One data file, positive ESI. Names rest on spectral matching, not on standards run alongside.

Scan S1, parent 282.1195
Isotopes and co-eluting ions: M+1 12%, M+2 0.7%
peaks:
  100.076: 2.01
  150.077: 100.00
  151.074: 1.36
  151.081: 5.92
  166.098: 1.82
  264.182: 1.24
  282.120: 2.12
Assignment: The ion is C11H16N5O4+. Confidence 0.91. Eluted at 1.0 min. Collision energy 35.
Annotated peaks: 282.120 precursor; 150.077 C6H8N5+ loss of C5H8O4

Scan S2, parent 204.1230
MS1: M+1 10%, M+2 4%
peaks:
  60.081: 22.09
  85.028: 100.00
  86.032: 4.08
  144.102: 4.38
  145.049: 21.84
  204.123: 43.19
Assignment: Putatively Acetylcarnitine (C9H18NO4, [M]+): CC(=O)OC(CC(=O)O)C[N+](C)(C)C In shorthand, CAR 2:0. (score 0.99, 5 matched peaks). Eluted at 1.0 min. Collision energy 35.
Annotated peaks: 204.123 precursor; 145.049 C6H9O4+ (*CC(CC(=O)O)OC(C)=O); 144.102 C7H14NO2+ loss of C2H4O2; 85.028 C4H5O2+ acylcarnitine marker; 60.081 C3H10N+ protonated trimethylamine

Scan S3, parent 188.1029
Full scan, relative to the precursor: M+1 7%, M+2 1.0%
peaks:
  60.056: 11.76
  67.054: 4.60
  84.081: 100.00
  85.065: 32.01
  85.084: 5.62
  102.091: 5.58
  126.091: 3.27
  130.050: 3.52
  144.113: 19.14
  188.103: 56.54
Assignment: The ion is C7H14N3O3+. Class: Carboxylic acids and derivatives. Confidence 1.00. Eluted at 1.0 min. Collision energy 35.
Annotated peaks: 188.103 precursor; 144.113 C6H14N3O+ loss of CO2; 102.091 C5H12NO+ loss of C2H2N2O2; 85.065 C5H9O+ loss of C2H5N3O2; 84.081 C5H10N+ loss of C2H4N2O3; 67.054 C5H7+ loss of C2H7N3O3

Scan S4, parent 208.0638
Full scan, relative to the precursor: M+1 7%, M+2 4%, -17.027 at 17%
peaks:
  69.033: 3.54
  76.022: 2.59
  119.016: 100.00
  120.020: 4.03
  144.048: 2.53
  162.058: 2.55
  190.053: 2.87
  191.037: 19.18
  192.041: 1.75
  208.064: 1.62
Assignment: The ion is C7H14NO4S+. Confidence 1.00. Eluted at 1.0 min. Collision energy 35.
Annotated peaks: 208.064 precursor; 191.037 C7H11O4S+ loss of NH3; 119.016 C4H7O2S+ loss of C3H7NO2

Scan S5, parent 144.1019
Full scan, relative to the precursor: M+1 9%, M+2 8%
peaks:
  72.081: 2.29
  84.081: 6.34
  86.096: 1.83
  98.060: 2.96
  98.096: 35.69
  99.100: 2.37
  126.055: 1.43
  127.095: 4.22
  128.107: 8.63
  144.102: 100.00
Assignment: The ion is C7H14NO2+. Confidence 1.00. Eluted at 1.0 min. Collision energy 35.
Annotated peaks: 144.102 precursor; 98.096 C6H12N+ loss of CH2O2; 98.060 C5H8NO+ loss of C2H6O; 86.096 C5H12N+ loss of C2H2O2; 84.081 C5H10N+ loss of C2H4O2; 72.081 C4H10N+ loss of C3H4O2

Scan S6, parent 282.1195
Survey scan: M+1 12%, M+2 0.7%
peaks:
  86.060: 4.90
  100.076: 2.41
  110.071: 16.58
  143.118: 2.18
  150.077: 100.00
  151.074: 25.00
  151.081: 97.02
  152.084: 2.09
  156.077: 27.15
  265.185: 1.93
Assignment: The ion is C11H16N5O4+. Confidence 0.98. Eluted at 1.0 min. Collision energy 35.
Annotated peaks: 156.077 C6H10N3O2+ loss of C5H6N2O2; 151.074 C7H9N3O+•; 150.077 C6H8N5+ loss of C5H8O4; 110.071 C5H8N3+ loss of C6H8N2O4; 86.060 C4H8NO+ loss of C7H8N4O3

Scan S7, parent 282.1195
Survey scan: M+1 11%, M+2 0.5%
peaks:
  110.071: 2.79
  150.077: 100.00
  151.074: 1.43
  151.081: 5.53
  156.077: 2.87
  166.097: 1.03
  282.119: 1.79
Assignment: The ion is C11H16N5O4+. Class: Purine nucleosides. Confidence 0.99. Eluted at 1.1 min. Collision energy 35.
Annotated peaks: 282.119 precursor; 150.077 C6H8N5+ loss of C5H8O4

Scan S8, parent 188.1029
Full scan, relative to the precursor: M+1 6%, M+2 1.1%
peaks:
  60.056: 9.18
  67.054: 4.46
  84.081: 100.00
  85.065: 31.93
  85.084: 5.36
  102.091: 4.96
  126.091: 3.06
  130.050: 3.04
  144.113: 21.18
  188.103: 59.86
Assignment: The ion is C7H14N3O3+. Confidence 1.00. Eluted at 1.1 min. Collision energy 35.
Candidates for C7H13N3O3 [M+H]+, with the chance of each: 5-guanidino-3-methyl-2-oxopentanoic acid, CC(CCNC(=N)N)C(=O)C(=O)O (0.16); 6-(diaminomethylideneamino)-2-oxohexanoic acid, NC(N)=NCCCCC(=O)C(=O)O (0.11); other (0.73)
Annotated peaks: 188.103 precursor; 144.113 C6H14N3O+ loss of CO2; 102.091 C5H12NO+ loss of C2H2N2O2; 85.065 C5H9O+ loss of C2H5N3O2; 84.081 C5H10N+ loss of C2H4N2O3; 67.054 C5H7+ loss of C2H7N3O3

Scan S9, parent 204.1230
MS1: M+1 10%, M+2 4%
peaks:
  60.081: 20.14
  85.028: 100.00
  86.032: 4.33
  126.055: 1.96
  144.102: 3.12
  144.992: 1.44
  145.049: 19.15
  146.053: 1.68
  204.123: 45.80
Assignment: Acetylcarnitine, C9H18NO4, [M]+, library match (level 2). SMILES CC(=O)OC(CC(=O)O)C[N+](C)(C)C In shorthand, CAR 2:0. No standard was run, so an isomer is possible. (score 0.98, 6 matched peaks). Eluted at 1.1 min. Collision energy 35.
Annotated peaks: 204.123 precursor; 145.049 C6H9O4+ (*CC(CC(=O)O)OC(C)=O); 144.102 C7H14NO2+ loss of C2H4O2; 85.028 C4H5O2+ acylcarnitine marker; 60.081 C3H10N+ protonated trimethylamine

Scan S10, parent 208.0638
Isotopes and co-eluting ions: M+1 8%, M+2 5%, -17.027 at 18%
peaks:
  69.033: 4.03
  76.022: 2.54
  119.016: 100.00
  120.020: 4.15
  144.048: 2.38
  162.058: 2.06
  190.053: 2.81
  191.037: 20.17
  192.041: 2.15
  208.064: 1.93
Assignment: The ion is C7H14NO4S+. Confidence 1.00. Eluted at 1.1 min. Collision energy 35.
Annotated peaks: 208.064 precursor; 191.037 C7H11O4S+ loss of NH3; 119.016 C4H7O2S+ loss of C3H7NO2; 69.033 C4H5O+ loss of C3H9NO3S

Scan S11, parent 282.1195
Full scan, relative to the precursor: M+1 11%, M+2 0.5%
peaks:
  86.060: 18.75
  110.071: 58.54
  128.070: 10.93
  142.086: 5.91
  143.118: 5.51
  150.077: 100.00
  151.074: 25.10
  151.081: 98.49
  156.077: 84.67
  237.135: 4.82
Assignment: The ion is C11H16N5O4+. Confidence 1.00. Eluted at 1.1 min. Collision energy 35.
Annotated peaks: 156.077 C6H10N3O2+ loss of C5H6N2O2; 151.074 C7H9N3O+•; 150.077 C6H8N5+ loss of C5H8O4; 142.086 C7H12NO2+ loss of C4H4N4O2; 128.070 C6H10NO2+ loss of C5H6N4O2; 110.071 C5H8N3+ loss of C6H8N2O4; 86.060 C4H8NO+ loss of C7H8N4O3

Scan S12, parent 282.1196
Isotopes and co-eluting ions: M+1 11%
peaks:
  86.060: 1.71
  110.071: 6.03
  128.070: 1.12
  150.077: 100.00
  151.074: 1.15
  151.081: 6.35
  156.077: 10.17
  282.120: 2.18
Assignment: The ion is C11H16N5O4+. Confidence 0.99. Eluted at 1.1 min. Collision energy 35.
Annotated peaks: 282.120 precursor; 156.077 C6H10N3O2+ loss of C5H6N2O2; 150.077 C6H8N5+ loss of C5H8O4; 110.071 C5H8N3+ loss of C6H8N2O4

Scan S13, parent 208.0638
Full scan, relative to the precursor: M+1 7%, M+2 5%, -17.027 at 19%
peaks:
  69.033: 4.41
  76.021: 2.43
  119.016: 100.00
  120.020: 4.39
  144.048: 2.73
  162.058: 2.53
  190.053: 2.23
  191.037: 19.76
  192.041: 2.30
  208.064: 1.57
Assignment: The ion is C7H14NO4S+. Confidence 1.00. Eluted at 1.1 min. Collision energy 35.
Annotated peaks: 208.064 precursor; 191.037 C7H11O4S+ loss of NH3; 119.016 C4H7O2S+ loss of C3H7NO2; 69.033 C4H5O+ loss of C3H9NO3S

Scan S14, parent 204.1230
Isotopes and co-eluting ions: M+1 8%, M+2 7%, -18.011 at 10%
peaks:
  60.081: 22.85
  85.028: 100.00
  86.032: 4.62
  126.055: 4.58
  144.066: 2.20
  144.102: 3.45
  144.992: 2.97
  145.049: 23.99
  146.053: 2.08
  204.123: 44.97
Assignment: [M]+ of Acetylcarnitine (C9H18NO4); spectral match. C[N+](C)(C)CC(CC(=O)O)OC(C)=O Shorthand CAR 2:0. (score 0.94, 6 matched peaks). Eluted at 1.1 min. Collision energy 35.
Annotated peaks: 204.123 precursor; 145.049 C6H9O4+ (*CC(CC(=O)O)OC(C)=O); 144.102 C7H14NO2+ loss of C2H4O2; 85.028 C4H5O2+ acylcarnitine marker; 60.081 C3H10N+ protonated trimethylamine

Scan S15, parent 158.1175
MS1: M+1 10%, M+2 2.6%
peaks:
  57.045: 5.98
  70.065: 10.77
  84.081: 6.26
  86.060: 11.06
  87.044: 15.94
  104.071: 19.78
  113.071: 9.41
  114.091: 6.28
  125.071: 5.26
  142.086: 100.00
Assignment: The ion is C8H16NO2+. Confidence 1.00. Eluted at 1.1 min. Collision energy 35.
Candidates for C8H16NO2 [M]+, with the chance of each: methyl (2S)-1,1-dimethylpyrrolidin-1-ium-2-carboxylate, COC(=O)C1CCC[N+]1(C)C (0.18); other (0.82)
Annotated peaks: 142.086 C7H12NO2+ loss of CH4; 114.091 C6H12NO+ loss of C2H4O; 104.071 C4H10NO2+ loss of C4H6; 87.044 C4H7O2+ loss of C4H9N; 86.060 C4H8NO+ loss of C4H8O; 84.081 C5H10N+ loss of C3H6O2; 70.065 C4H8N+ loss of C4H8O2

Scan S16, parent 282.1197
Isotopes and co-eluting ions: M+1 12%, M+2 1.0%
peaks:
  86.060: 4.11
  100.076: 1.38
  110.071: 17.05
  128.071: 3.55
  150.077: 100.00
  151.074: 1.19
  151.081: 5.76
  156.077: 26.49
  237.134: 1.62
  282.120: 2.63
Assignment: The ion is C11H16N5O4+. Confidence 1.00. Eluted at 1.1 min. Collision energy 35.
Annotated peaks: 282.120 precursor; 156.077 C6H10N3O2+ loss of C5H6N2O2; 150.077 C6H8N5+ loss of C5H8O4; 110.071 C5H8N3+ loss of C6H8N2O4; 86.060 C4H8NO+ loss of C7H8N4O3

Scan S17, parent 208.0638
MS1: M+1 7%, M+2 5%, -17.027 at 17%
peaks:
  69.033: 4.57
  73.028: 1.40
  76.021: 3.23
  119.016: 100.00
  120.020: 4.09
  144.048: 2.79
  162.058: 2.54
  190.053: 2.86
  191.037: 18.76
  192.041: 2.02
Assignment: The ion is C7H14NO4S+. Class: Carboxylic acids and derivatives. Confidence 1.00. Eluted at 1.1 min. Collision energy 35.
Annotated peaks: 191.037 C7H11O4S+ loss of NH3; 119.016 C4H7O2S+ loss of C3H7NO2; 69.033 C4H5O+ loss of C3H9NO3S

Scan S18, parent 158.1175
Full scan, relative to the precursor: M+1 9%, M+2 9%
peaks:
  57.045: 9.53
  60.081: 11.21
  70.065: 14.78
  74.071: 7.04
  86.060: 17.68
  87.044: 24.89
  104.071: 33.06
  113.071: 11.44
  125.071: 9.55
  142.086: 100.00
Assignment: The ion is C8H16NO2+. Confidence 0.95. Eluted at 1.1 min. Collision energy 35.
Annotated peaks: 142.086 C7H12NO2+ loss of CH4; 104.071 C4H10NO2+ loss of C4H6; 87.044 C4H7O2+ loss of C4H9N; 86.060 C4H8NO+ loss of C4H8O; 70.065 C4H8N+ loss of C4H8O2; 60.081 C3H10N+ loss of C5H6O2

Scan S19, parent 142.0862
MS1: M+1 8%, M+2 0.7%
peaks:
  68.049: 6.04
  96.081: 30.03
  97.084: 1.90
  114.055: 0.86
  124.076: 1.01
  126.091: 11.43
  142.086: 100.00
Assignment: The ion is C7H12NO2+. Confidence 0.99. Eluted at 1.1 min. Collision energy 35.
Annotated peaks: 142.086 precursor; 96.081 C6H10N+ loss of CH2O2; 68.049 C4H6N+ loss of C3H6O2

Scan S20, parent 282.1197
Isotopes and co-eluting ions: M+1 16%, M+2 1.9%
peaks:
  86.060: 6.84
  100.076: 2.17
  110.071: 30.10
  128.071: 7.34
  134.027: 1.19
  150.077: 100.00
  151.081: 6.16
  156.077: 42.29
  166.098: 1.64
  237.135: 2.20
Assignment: The ion is C11H16N5O4+. Confidence 1.00. Eluted at 1.1 min. Collision energy 35.
Annotated peaks: 156.077 C6H10N3O2+ loss of C5H6N2O2; 150.077 C6H8N5+ loss of C5H8O4; 128.071 C6H10NO2+ loss of C5H6N4O2; 110.071 C5H8N3+ loss of C6H8N2O4; 86.060 C4H8NO+ loss of C7H8N4O3

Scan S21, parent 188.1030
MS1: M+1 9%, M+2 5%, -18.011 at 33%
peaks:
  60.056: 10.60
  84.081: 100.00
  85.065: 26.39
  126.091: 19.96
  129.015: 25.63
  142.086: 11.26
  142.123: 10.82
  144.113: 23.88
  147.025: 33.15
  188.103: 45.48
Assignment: The ion is C7H14N3O3+. Confidence 1.00. Eluted at 1.1 min. Collision energy 35.
Candidates for C7H13N3O3 [M+H]+, with the chance of each: 5-guanidino-3-methyl-2-oxopentanoic acid, CC(CCNC(=N)N)C(=O)C(=O)O (0.15); 6-(diaminomethylideneamino)-2-oxohexanoic acid, NC(N)=NCCCCC(=O)C(=O)O (0.11); other (0.74)
Annotated peaks: 188.103 precursor; 144.113 C6H14N3O+ loss of CO2; 85.065 C5H9O+ loss of C2H5N3O2; 84.081 C5H10N+ loss of C2H4N2O3

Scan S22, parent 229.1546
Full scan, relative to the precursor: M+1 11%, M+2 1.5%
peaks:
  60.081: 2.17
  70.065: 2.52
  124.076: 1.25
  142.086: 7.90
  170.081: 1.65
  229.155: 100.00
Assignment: The ion is C11H21N2O3+. Confidence 0.98. Eluted at 1.1 min. Collision energy 35.
Annotated peaks: 229.155 precursor; 170.081 C8H12NO3+ loss of C3H9N; 142.086 C7H12NO2+ loss of C4H9NO; 124.076 C7H10NO+ loss of C4H11NO2; 70.065 C4H8N+ loss of C7H13NO3; 60.081 C3H10N+ loss of C8H11NO3

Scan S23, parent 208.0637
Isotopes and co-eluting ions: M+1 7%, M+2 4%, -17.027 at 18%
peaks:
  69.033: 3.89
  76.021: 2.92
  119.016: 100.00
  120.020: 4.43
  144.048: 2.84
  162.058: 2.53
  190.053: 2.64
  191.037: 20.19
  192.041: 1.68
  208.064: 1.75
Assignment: The ion is C7H14NO4S+. Class: Carboxylic acids and derivatives. Confidence 1.00. Eluted at 1.1 min. Collision energy 35.
Annotated peaks: 208.064 precursor; 191.037 C7H11O4S+ loss of NH3; 119.016 C4H7O2S+ loss of C3H7NO2

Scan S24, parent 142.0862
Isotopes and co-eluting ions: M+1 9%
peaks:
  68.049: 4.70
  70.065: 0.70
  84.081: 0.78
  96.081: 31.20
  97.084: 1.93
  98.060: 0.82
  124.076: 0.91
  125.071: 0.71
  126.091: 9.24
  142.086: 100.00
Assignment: The ion is C7H12NO2+. Class: Carboxylic acids and derivatives. Confidence 0.99. Eluted at 1.1 min. Collision energy 35.
Annotated peaks: 142.086 precursor; 96.081 C6H10N+ loss of CH2O2; 68.049 C4H6N+ loss of C3H6O2

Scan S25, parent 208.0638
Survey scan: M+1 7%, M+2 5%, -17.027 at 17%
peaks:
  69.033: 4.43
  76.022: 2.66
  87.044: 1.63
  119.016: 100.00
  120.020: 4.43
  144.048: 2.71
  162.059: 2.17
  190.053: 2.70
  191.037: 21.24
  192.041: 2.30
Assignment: The ion is C7H14NO4S+. Confidence 1.00. Eluted at 1.1 min. Collision energy 35.
Annotated peaks: 191.037 C7H11O4S+ loss of NH3; 119.016 C4H7O2S+ loss of C3H7NO2; 69.033 C4H5O+ loss of C3H9NO3S

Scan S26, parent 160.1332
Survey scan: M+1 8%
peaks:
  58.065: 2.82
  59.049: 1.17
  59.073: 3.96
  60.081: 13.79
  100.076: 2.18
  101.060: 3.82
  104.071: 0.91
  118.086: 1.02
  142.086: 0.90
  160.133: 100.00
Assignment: The ion is C8H18NO2+. Confidence 1.00. Eluted at 1.1 min. Collision energy 35.
Annotated peaks: 160.133 precursor; 118.086 C5H12NO2+ loss of C3H6; 104.071 C4H10NO2+ loss of C4H8; 101.060 C5H9O2+ loss of C3H9N; 100.076 C5H10NO+ loss of C3H8O; 60.081 C3H10N+ loss of C5H8O2; 59.049 C3H7O+ loss of C5H11NO; 58.065 C3H8N+ loss of C5H10O2

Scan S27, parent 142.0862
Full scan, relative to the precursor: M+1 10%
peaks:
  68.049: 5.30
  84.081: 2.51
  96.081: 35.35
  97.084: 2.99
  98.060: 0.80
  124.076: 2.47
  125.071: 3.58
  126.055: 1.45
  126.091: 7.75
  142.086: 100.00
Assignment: The ion is C7H12NO2+. Confidence 1.00. Eluted at 1.1 min. Collision energy 35.
Annotated peaks: 142.086 precursor; 126.055 C6H8NO2+ loss of CH4; 124.076 C7H10NO+ loss of H2O; 96.081 C6H10N+ loss of CH2O2; 84.081 C5H10N+ loss of C2H2O2; 68.049 C4H6N+ loss of C3H6O2

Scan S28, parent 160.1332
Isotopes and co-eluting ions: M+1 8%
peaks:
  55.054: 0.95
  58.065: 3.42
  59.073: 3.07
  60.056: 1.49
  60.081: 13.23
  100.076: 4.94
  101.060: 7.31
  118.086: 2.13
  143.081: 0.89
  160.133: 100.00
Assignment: The ion is C8H18NO2+. Confidence 1.00. Eluted at 1.2 min. Collision energy 35.
Annotated peaks: 160.133 precursor; 118.086 C5H12NO2+ loss of C3H6; 101.060 C5H9O2+ loss of C3H9N; 100.076 C5H10NO+ loss of C3H8O; 60.081 C3H10N+ loss of C5H8O2; 58.065 C3H8N+ loss of C5H10O2; 55.054 C4H7+ loss of C4H11NO2

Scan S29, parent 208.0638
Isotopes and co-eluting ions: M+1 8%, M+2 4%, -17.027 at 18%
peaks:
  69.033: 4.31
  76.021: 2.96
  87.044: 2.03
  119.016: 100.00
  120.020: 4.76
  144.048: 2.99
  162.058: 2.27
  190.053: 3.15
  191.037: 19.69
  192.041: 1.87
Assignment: The ion is C7H14NO4S+. Confidence 1.00. Eluted at 1.2 min. Collision energy 35.
Annotated peaks: 191.037 C7H11O4S+ loss of NH3; 119.016 C4H7O2S+ loss of C3H7NO2; 69.033 C4H5O+ loss of C3H9NO3S

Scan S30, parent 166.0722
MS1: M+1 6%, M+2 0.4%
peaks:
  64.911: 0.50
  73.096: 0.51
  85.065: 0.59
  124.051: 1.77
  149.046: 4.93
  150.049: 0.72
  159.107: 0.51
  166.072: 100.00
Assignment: Ion C6H8N5O+, likely [M+H]+ of C6H7N5O; structure open. Confidence 0.96. Eluted at 1.2 min. Collision energy 35.
Candidates for C6H7N5O [M+H]+, with the chance of each: 7-MeG, Cn1cnc2nc(N)nc(O)c21 (0.37); 9-Methylguanine, Cn1cnc2c(O)nc(N)nc21 (0.05); other (0.58)
Annotated peaks: 166.072 precursor; 149.046 C6H5N4O+ loss of NH3; 124.051 C5H6N3O+ loss of CH2N2

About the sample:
Instrument: Thermo Orbitrap Exploris 480
Preparation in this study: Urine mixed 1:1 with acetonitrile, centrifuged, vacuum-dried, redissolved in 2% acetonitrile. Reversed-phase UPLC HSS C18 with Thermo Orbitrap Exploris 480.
Run type: pooled QC
Run details: material: Urine; chromatography: Reversed phase; ACQUITY UPLC HSS C18 (100 x 2.1mm,1.8um)
Project: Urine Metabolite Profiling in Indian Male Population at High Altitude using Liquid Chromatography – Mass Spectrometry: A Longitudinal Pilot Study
